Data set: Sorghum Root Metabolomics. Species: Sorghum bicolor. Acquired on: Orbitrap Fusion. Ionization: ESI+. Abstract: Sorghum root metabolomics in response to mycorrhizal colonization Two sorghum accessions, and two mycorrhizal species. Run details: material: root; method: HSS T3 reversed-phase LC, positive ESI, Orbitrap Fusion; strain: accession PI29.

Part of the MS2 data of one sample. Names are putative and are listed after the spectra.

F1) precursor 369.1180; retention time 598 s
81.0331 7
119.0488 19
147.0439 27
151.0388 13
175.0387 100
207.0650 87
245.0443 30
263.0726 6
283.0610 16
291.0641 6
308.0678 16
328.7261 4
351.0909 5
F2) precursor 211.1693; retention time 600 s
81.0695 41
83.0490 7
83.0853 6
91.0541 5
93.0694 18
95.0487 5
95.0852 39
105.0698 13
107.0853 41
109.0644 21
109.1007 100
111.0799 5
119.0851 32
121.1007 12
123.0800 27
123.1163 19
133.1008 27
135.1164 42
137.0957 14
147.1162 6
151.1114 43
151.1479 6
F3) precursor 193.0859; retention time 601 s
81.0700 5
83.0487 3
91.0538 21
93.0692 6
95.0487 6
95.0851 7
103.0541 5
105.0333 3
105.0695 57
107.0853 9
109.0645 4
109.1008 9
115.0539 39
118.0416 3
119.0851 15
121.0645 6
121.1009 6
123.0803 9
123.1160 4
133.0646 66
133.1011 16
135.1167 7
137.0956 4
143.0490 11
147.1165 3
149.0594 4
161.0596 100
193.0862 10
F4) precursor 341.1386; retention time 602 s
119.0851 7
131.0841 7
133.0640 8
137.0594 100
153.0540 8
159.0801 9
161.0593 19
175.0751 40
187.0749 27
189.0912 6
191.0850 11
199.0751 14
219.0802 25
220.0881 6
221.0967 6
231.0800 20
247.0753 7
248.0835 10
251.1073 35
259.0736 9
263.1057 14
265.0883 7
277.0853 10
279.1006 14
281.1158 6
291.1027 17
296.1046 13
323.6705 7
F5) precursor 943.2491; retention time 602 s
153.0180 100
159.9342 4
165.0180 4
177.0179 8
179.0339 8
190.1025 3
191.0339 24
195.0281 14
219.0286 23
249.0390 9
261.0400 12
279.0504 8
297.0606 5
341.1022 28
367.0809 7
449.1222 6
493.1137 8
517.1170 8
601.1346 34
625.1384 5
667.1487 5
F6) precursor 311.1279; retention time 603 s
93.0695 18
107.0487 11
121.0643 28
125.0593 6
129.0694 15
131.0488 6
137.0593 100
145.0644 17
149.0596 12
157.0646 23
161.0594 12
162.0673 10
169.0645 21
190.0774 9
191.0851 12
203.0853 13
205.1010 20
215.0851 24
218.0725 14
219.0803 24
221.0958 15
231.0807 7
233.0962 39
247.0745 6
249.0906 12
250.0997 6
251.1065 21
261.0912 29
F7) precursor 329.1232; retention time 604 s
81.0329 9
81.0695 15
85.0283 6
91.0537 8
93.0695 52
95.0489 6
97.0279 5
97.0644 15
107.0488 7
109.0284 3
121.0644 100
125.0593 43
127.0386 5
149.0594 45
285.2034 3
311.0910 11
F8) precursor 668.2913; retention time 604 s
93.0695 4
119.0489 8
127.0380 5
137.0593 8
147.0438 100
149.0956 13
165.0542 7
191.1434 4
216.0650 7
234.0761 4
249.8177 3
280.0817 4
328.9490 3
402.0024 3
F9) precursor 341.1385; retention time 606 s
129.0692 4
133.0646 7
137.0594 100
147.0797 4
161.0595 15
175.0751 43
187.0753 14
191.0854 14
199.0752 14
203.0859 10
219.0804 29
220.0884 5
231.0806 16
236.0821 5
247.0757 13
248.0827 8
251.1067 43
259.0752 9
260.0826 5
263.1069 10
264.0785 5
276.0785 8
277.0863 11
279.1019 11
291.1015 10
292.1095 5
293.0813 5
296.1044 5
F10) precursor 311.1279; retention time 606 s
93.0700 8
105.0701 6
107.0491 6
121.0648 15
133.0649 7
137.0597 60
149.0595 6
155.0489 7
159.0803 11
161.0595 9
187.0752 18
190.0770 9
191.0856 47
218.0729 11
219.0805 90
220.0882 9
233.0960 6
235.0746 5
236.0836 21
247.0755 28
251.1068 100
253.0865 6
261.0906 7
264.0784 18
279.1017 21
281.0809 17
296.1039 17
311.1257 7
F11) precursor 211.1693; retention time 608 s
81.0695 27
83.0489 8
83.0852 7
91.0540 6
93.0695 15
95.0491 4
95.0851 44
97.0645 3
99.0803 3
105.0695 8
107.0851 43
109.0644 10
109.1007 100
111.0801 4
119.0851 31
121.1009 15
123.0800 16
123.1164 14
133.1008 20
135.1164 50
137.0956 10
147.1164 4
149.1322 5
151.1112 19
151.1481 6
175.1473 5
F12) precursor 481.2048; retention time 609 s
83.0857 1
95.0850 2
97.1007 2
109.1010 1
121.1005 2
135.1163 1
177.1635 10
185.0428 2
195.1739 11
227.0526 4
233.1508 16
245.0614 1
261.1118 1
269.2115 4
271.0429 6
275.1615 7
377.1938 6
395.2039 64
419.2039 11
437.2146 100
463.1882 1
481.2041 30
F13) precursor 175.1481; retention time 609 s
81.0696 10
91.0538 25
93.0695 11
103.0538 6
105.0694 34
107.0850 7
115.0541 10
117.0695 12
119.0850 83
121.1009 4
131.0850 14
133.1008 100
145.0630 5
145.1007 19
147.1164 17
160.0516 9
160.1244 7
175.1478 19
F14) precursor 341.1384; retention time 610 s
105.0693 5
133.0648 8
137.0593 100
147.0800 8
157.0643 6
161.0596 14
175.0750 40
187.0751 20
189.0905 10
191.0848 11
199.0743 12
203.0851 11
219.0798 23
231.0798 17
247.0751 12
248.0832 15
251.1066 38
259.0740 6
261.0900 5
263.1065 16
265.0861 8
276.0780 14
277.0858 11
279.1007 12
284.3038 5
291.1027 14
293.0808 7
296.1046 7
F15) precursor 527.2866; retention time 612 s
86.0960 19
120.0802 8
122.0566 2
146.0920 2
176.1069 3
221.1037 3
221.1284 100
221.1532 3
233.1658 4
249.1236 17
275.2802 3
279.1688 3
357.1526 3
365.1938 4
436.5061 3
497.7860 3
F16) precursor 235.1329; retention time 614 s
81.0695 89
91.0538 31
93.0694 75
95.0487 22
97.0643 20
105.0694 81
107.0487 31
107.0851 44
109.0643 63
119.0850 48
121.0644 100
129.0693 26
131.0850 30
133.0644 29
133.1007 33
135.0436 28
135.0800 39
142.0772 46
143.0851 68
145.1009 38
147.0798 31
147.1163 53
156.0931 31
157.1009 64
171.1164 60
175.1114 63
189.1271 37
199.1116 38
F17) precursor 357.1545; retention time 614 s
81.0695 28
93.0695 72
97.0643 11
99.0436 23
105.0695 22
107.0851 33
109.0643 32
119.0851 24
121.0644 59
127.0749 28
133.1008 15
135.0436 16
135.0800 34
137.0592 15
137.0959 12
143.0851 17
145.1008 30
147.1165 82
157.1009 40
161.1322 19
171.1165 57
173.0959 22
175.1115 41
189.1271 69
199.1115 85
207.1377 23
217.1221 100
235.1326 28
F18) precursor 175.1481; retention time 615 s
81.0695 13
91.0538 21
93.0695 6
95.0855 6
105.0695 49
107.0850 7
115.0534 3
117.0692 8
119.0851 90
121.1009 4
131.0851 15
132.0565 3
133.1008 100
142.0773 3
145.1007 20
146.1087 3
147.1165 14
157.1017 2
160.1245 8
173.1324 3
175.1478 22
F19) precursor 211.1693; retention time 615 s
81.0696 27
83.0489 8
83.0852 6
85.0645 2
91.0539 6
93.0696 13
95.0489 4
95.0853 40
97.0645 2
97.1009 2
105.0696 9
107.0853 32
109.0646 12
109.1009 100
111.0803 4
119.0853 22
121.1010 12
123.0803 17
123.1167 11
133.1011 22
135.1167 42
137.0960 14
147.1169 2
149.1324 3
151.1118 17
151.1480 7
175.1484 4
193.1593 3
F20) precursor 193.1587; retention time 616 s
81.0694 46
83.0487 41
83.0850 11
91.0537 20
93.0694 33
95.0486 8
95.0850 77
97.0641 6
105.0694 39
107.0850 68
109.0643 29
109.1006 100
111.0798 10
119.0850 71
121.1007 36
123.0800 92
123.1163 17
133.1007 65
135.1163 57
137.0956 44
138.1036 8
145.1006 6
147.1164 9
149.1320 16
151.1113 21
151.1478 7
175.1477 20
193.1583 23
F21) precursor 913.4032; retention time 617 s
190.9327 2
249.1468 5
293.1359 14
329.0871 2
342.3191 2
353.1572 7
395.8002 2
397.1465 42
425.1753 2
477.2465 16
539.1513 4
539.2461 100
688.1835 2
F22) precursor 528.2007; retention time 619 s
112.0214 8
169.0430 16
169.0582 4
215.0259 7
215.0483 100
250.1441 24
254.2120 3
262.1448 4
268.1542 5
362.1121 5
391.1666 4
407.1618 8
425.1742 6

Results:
F1 (369.1180): The ion is C17H21O9+. (p = 0.99).
Peaks:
81.0331 C5H5O+
119.0488 C8H7O+
147.0439 C9H7O2+
151.0388 C8H7O3+
175.0387 C10H7O3+
207.0650 C11H11O4+
F2 (211.1693): The ion is C13H23O2+.
Peaks:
81.0695 C6H9+
83.0490 C5H7O+
83.0853 C6H11+
91.0541 C7H7+
93.0694 C7H9+
95.0487 C6H7O+
95.0852 C7H11+
105.0698 C8H9+
107.0853 C8H11+
109.0644 C7H9O+
109.1007 C8H13+
111.0799 C7H11O+
121.1007 C9H13+
123.0800 C8H11O+
123.1163 C9H15+
133.1008 C10H13+
135.1164 C10H15+
137.0957 C9H13O+
147.1162 C11H15+
151.1114 C10H15O+
151.1479 C11H19+
F3 (193.0859): The ion is C11H13O3+.
Peaks:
81.0700 C6H9+
91.0538 C7H7+
93.0692 C7H9+
95.0487 C6H7O+
95.0851 C7H11+
103.0541 C8H7+
105.0695 C8H9+
107.0853 C8H11+
109.1008 C8H13+
115.0539 C9H7+
119.0851 C9H11+
121.0645 C8H9O+
121.1009 C9H13+
123.0803 C8H11O+
133.0646 C9H9O+
143.0490 C10H7O+
149.0594 C9H9O2+
161.0596 C10H9O2+
193.0862 C11H13O3+ precursor
F4 (341.1386): The ion is C20H21O5+. (p = 1.00).
Peaks:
119.0851 C9H11+
133.0640 C9H9O+
137.0594 C8H9O2+
153.0540 C8H9O3+
159.0801 C11H11O+
161.0593 C10H9O2+
175.0751 C11H11O2+
187.0749 C12H11O2+
189.0912 C12H13O2+
191.0850 C15H11+
199.0751 C13H11O2+
219.0802 C16H11O+
231.0800 C17H11O+
247.0753 C17H11O2+
263.1057 C18H15O2+
277.0853 C18H13O3+
279.1006 C18H15O3+
281.1158 C18H17O3+
Candidates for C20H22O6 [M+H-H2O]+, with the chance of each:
Dehydrodiconiferyl alcohol, COc1cc(C2Oc3c(OC)cc(C=CCO)cc3C2CO)ccc1O (0.09)
COc1cc(C2Oc3cc(C=CCO)cc(OC)c3C2CO)ccc1O (0.03)
not listed (0.88)
F5 (943.2491): No annotation.
F6 (311.1279): The ion is C19H19O4+.
Peaks:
93.0695 C7H9+
107.0487 C7H7O+
121.0643 C8H9O+
125.0593 C7H9O2+
129.0694 C10H9+
131.0488 C9H7O+
137.0593 C8H9O2+
145.0644 C10H9O+
149.0596 C9H9O2+
157.0646 C11H9O+
161.0594 C10H9O2+
162.0673 C10H10O2+•
169.0645 C12H9O+
191.0851 C15H11+
203.0853 C16H11+
205.1010 C16H13+
215.0851 C17H11+
218.0725 C16H10O+•
219.0803 C16H11O+
221.0958 C16H13O+
231.0807 C17H11O+
233.0962 C17H13O+
247.0745 C17H11O2+
249.0906 C17H13O2+
251.1065 C17H15O2+
261.0912 C18H13O2+
F7 (329.1232): The ion is C15H21O8+. Class: Prenol lipids.
Peaks:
81.0329 C5H5O+
81.0695 C6H9+
85.0283 C4H5O2+
91.0537 C7H7+
93.0695 C7H9+
95.0489 C6H7O+
97.0279 C5H5O2+
97.0644 C6H9O+
107.0488 C7H7O+
121.0644 C8H9O+
125.0593 C7H9O2+
127.0386 C6H7O3+
149.0594 C9H9O2+
Candidates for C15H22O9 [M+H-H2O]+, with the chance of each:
aucubin, OCC1=CC(O)C2C=COC(OC3OC(CO)C(O)C(O)C3O)C12 (0.49)
not listed (0.51)
F8 (668.2913): The ion is C32H46NO14+.
Peaks:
119.0489 C8H7O+
127.0380 C6H7O3+
137.0593 C8H9O2+
147.0438 C9H7O2+
149.0956 C10H13O+
165.0542 C9H9O3+
191.1434 C13H19O+
216.0650 C12H10NO3+
234.0761 C12H12NO4+
F9 (341.1385): The ion is C20H21O5+.
Peaks:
129.0692 C10H9+
133.0646 C9H9O+
137.0594 C8H9O2+
147.0797 C10H11O+
161.0595 C10H9O2+
175.0751 C11H11O2+
187.0753 C12H11O2+
191.0854 C15H11+
199.0752 C13H11O2+
203.0859 C16H11+
219.0804 C16H11O+
231.0806 C17H11O+
251.1067 C17H15O2+
259.0752 C18H11O2+
263.1069 C18H15O2+
291.1015 C19H15O3+
Candidates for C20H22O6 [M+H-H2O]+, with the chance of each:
Dehydrodiconiferyl alcohol, COc1cc(C2Oc3c(OC)cc(C=CCO)cc3C2CO)ccc1O (0.10)
COc1cc(C2Oc3cc(C=CCO)cc(OC)c3C2CO)ccc1O (0.03)
not listed (0.87)
F10 (311.1279): The ion is C19H19O4+. (p = 1.00).
Peaks:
93.0700 C7H9+
105.0701 C8H9+
107.0491 C7H7O+
121.0648 C8H9O+
133.0649 C9H9O+
137.0597 C8H9O2+
149.0595 C9H9O2+
155.0489 C11H7O+
159.0803 C11H11O+
161.0595 C10H9O2+
187.0752 C12H11O2+
191.0856 C15H11+
218.0729 C16H10O+•
219.0805 C16H11O+
233.0960 C17H13O+
235.0746 C16H11O2+
247.0755 C17H11O2+
251.1068 C17H15O2+
261.0906 C18H13O2+
279.1017 C18H15O3+
281.0809 C17H13O4+
296.1039 C18H16O4+•
311.1257 C19H19O4+ precursor
F11 (211.1693): The ion is C13H23O2+.
Peaks:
81.0695 C6H9+
83.0489 C5H7O+
83.0852 C6H11+
91.0540 C7H7+
93.0695 C7H9+
95.0491 C6H7O+
95.0851 C7H11+
105.0695 C8H9+
107.0851 C8H11+
109.0644 C7H9O+
109.1007 C8H13+
121.1009 C9H13+
123.0800 C8H11O+
123.1164 C9H15+
133.1008 C10H13+
135.1164 C10H15+
137.0956 C9H13O+
149.1322 C11H17+
151.1112 C10H15O+
151.1481 C11H19+
175.1473 C13H19+
F12 (481.2048): C22H34NaO10+; most likely C22H34O10 as [M+Na]+. No structure assigned.
Peaks:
177.1635 C13H21+
195.1739 C13H23O+
227.0526 C8H12NaO6+
233.1508 C13H22NaO2+
275.1615 C15H24NaO3+
377.1938 C21H29O6+
395.2039 C19H32NaO7+
419.2039 C21H32NaO7+
437.2146 C21H34NaO8+
481.2041 C22H34NaO10+ precursor
Candidates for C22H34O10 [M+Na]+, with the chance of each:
CC1=CC(=O)CC(C)(C)C1CCC(C)OC1OC(COC(=O)CC(=O)O)C(O)C(O)C1O (0.35)
not listed (0.65)
F13 (175.1481): The ion is C13H19+.
Peaks:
81.0696 C6H9+
91.0538 C7H7+
93.0695 C7H9+
103.0538 C8H7+
105.0694 C8H9+
107.0850 C8H11+
117.0695 C9H9+
119.0850 C9H11+
121.1009 C9H13+
131.0850 C10H11+
133.1008 C10H13+
145.1007 C11H13+
147.1164 C11H15+
175.1478 C13H19+ precursor
F14 (341.1384): The ion is C20H21O5+. (p = 1.00).
Peaks:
105.0693 C8H9+
133.0648 C9H9O+
137.0593 C8H9O2+
147.0800 C10H11O+
157.0643 C11H9O+
161.0596 C10H9O2+
175.0750 C11H11O2+
187.0751 C12H11O2+
189.0905 C12H13O2+
191.0848 C15H11+
199.0743 C13H11O2+
203.0851 C16H11+
219.0798 C16H11O+
231.0798 C17H11O+
247.0751 C17H11O2+
248.0832 C17H12O2+•
251.1066 C17H15O2+
259.0740 C18H11O2+
261.0900 C18H13O2+
263.1065 C18H15O2+
265.0861 C17H13O3+
276.0780 C18H12O3+•
277.0858 C18H13O3+
279.1007 C18H15O3+
293.0808 C18H13O4+
F15 (527.2866): C28H39N4O6+; most likely C28H38N4O6 as [M+H]+. No structure assigned. Class: Polypeptides.
Peaks:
86.0960 C5H12N+
120.0802 C8H10N+
221.1284 C12H17N2O2+
249.1236 C13H17N2O3+
Candidates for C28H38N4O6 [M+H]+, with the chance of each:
CC(C)CC(NC(=O)C(Cc1ccccc1)NC(=O)C(N)C(C)O)C(=O)NC(Cc1ccccc1)C(=O)O (in silico) (0.09)
CCC(C)C(NC(=O)C(Cc1ccccc1)NC(=O)C(N)C(C)O)C(=O)NC(Cc1ccccc1)C(=O)O (in silico) (0.08)
not listed (0.83)
F16 (235.1329): The ion is C14H19O3+. May be an in-source fragment of F17.
Peaks:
81.0695 C6H9+
91.0538 C7H7+
93.0694 C7H9+
95.0487 C6H7O+
97.0643 C6H9O+
105.0694 C8H9+
107.0487 C7H7O+
107.0851 C8H11+
109.0643 C7H9O+
119.0850 C9H11+
121.0644 C8H9O+
129.0693 C10H9+
131.0850 C10H11+
133.0644 C9H9O+
133.1007 C10H13+
135.0436 C8H7O2+
135.0800 C9H11O+
142.0772 C11H10+•
143.0851 C11H11+
145.1009 C11H13+
147.0798 C10H11O+
147.1163 C11H15+
156.0931 C12H12+•
157.1009 C12H13+
171.1164 C13H15+
175.1114 C12H15O+
189.1271 C13H17O+
199.1116 C14H15O+
F17 (357.1545): C17H25O8+; most likely C17H24O8 as [M+H]+. No structure assigned.
Peaks:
81.0695 C6H9+
93.0695 C7H9+
97.0643 C6H9O+
99.0436 C5H7O2+
105.0695 C8H9+
107.0851 C8H11+
109.0643 C7H9O+
119.0851 C9H11+
121.0644 C8H9O+
127.0749 C7H11O2+
133.1008 C10H13+
135.0436 C8H7O2+
135.0800 C9H11O+
137.0592 C8H9O2+
137.0959 C9H13O+
143.0851 C11H11+
145.1008 C11H13+
147.1165 C11H15+
157.1009 C12H13+
161.1322 C12H17+
171.1165 C13H15+
173.0959 C12H13O+
175.1115 C12H15O+
189.1271 C13H17O+
199.1115 C14H15O+
207.1377 C13H19O2+
217.1221 C14H17O2+
235.1326 C14H19O3+
F18 (175.1481): The ion is C13H19+.
Peaks:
81.0695 C6H9+
91.0538 C7H7+
93.0695 C7H9+
95.0855 C7H11+
105.0695 C8H9+
107.0850 C8H11+
117.0692 C9H9+
119.0851 C9H11+
131.0851 C10H11+
133.1008 C10H13+
145.1007 C11H13+
147.1165 C11H15+
175.1478 C13H19+ precursor
F19 (211.1693): The ion is C13H23O2+. (p = 1.00).
Peaks:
81.0696 C6H9+
83.0489 C5H7O+
83.0852 C6H11+
91.0539 C7H7+
93.0696 C7H9+
95.0853 C7H11+
105.0696 C8H9+
107.0853 C8H11+
109.0646 C7H9O+
109.1009 C8H13+
111.0803 C7H11O+
121.1010 C9H13+
123.0803 C8H11O+
123.1167 C9H15+
133.1011 C10H13+
135.1167 C10H15+
137.0960 C9H13O+
151.1118 C10H15O+
151.1480 C11H19+
F20 (193.1587): The ion is C13H21O+. (p = 1.00).
Peaks:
81.0694 C6H9+
83.0487 C5H7O+
83.0850 C6H11+
91.0537 C7H7+
93.0694 C7H9+
95.0486 C6H7O+
95.0850 C7H11+
97.0641 C6H9O+
105.0694 C8H9+
107.0850 C8H11+
109.0643 C7H9O+
109.1006 C8H13+
111.0798 C7H11O+
119.0850 C9H11+
121.1007 C9H13+
123.0800 C8H11O+
123.1163 C9H15+
133.1007 C10H13+
135.1163 C10H15+
137.0956 C9H13O+
145.1006 C11H13+
147.1164 C11H15+
149.1320 C11H17+
151.1113 C10H15O+
151.1478 C11H19+
175.1477 C13H19+
193.1583 C13H21O+ precursor
F21 (913.4032): Unknown.
F22 (528.2007): No confident match or formula.
